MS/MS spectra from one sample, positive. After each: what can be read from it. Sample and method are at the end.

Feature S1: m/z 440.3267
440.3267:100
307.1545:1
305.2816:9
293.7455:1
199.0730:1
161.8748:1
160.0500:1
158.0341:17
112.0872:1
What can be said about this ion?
Unassigned. tR 8.0 min.

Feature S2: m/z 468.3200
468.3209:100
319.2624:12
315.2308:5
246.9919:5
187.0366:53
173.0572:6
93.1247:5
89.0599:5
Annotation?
Unassigned. tR 8.1 min.

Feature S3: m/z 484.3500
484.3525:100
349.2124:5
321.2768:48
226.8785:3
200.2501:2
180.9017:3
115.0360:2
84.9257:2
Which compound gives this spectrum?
No annotation. tR 7.7 min.

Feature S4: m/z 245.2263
245.2266:100 C18H29+ precursor
212.8799:2
203.1801:7 C15H23+
189.1646:15 C14H21+
183.9980:2
181.9858:2
175.1483:21 C13H19+
173.0476:2
163.1486:13 C12H19+
161.1329:22 C12H17+
151.1483:2 C11H19+
149.1325:16 C11H17+
147.1171:24 C11H15+
137.1326:2 C10H17+
135.1169:10 C10H15+
133.1014:26 C10H13+
123.1168:7 C9H15+
121.1015:16 C9H13+
119.0859:18 C9H11+
117.9587:2
109.1010:12 C8H13+
107.0858:12 C8H11+
105.0701:12 C8H9+
95.0857:21 C7H11+
93.0700:13 C7H9+
91.0544:10 C7H7+
84.9928:1
83.0858:3 C6H11+
81.0702:16 C6H9+
79.0546:4 C6H7+
69.0703:7 C5H9+
67.0545:6 C5H7+
57.0704:4 C4H9+
55.0548:1 C4H7+
What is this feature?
Ion formula C18H29+; adduct and structure open. Confidence 1.00. tR 7.8 min.

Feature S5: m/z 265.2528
265.2530:100 C18H33O+ precursor
247.2422:69 C18H31+
174.8643:7
163.1484:12 C12H19+
149.1328:15 C11H17+
137.1330:12 C10H17+
135.1169:53 C10H15+
123.1170:12 C9H15+
121.1013:54 C9H13+
111.1172:12 C8H15+
109.1014:44 C8H13+
108.0889:7
107.0856:14 C8H11+
97.1012:58 C7H13+
97.0649:10 C6H9O+
95.0857:78 C7H11+
93.0701:23 C7H9+
90.9986:6
85.1012:15 C6H13+
83.0858:56 C6H11+
81.0701:65 C6H9+
79.0548:7 C6H7+
71.0859:13 C5H11+
69.0703:65 C5H9+
67.0546:35 C5H7+
57.0704:31 C4H9+
55.0547:29 C4H7+
52.0498:6
Which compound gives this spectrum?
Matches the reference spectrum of FA 18:1: C18H34O2, ion [M+H-H2O]+. Belongs to fatty acid. tR 7.9 min.

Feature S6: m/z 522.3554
522.3586:9 C26H53NO7P+ precursor
504.3458:4
184.0736:100 C5H15NO4P+
125.0000:7 C2H6O4P+
104.1071:71 C5H14NO+
86.0966:16 C5H12N+
60.0813:4 C3H10N+
What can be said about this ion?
LPC 18:1, C26H52NO7P, [M+H]+; lysophosphatidylcholine by its class-specific fragments. tR 7.7 min.

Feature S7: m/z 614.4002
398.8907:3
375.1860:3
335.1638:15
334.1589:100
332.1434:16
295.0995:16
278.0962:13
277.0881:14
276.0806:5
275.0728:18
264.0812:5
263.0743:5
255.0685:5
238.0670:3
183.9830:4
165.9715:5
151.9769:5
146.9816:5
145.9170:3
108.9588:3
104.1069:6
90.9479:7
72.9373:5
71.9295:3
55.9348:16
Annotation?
Unassigned. tR 7.8 min.

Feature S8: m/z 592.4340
184.0734:100 C5H15NO4P+
151.0049:7
124.9998:6 C2H6O4P+
104.1071:85 C5H14NO+
86.0966:30 C5H12N+
52.9647:5
Which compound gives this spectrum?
Lipid: LPC 23:1 (C31H62NO7P, [M+H]+). tR 7.9 min.

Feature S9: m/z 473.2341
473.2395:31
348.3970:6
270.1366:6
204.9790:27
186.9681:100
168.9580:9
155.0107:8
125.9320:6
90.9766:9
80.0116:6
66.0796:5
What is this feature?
No confident match or formula. tR 7.7 min.

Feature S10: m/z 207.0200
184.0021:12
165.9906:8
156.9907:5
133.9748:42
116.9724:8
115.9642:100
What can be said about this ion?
No annotation. tR 8.0 min.

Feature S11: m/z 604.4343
604.4324:6 C32H63NO7P+ precursor
265.0452:6
250.9577:4
184.0737:100 C5H15NO4P+
145.0864:5 C7H13O3+
125.0002:4 C2H6O4P+
104.1071:81 C5H14NO+
86.0967:27 C5H12N+
60.0814:6 C3H10N+
54.0417:4
Best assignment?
[M+H]+ of LPC 24:2, C32H62NO7P (rule-based lipid annotation). tR 7.7 min.

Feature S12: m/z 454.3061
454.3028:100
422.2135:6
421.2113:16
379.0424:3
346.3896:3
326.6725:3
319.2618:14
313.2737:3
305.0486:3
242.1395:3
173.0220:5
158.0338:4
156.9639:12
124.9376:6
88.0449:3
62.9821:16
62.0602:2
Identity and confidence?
No annotation. tR 7.8 min.

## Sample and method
Source: Mus musculus
MS platform: Q Exactive
Run details: method: reverse phase C18, positive ESI, Q Exactive; material: colon; extract: methanol-water (1:1)
Title: ABX 3D Mouse Plates 1-16
MassIVE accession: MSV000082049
